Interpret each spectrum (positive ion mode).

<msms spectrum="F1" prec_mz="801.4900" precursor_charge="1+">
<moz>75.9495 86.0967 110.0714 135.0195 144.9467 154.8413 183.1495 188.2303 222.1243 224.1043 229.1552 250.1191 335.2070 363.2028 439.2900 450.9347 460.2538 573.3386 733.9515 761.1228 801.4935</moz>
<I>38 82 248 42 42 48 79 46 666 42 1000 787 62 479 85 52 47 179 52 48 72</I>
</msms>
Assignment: No annotation. Retention 243 s.

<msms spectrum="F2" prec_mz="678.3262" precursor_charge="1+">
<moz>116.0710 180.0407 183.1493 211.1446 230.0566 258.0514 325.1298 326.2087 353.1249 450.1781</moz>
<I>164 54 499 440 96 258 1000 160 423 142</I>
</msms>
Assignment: Unassigned. Retention 235 s.

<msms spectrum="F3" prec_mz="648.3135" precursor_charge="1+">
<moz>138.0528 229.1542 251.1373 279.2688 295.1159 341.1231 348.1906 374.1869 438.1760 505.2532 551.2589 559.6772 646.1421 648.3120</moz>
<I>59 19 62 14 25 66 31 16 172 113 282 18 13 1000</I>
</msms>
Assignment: Likely formula C31H43N7O7 ([M+Na]+, ion C31H43N7NaO7+). Retention 237 s.
Fragment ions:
m/z 229.1542 C11H21N2O3+
m/z 251.1373 C11H20N2NaO3+
m/z 279.2688 C19H35O+
m/z 505.2532 C25H34N6NaO4+ (C6H9NO3 lost)
m/z 648.3120 C31H43N7NaO7+ precursor

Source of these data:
Source: Bacillus cereus
Instrument: Q Exactive
Preparation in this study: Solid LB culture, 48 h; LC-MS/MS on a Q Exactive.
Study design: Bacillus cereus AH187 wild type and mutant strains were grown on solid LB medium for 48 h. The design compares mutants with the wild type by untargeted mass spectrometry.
Medium: LB agar
Strain: AH187
Time: 48 h
Study: Baccereus
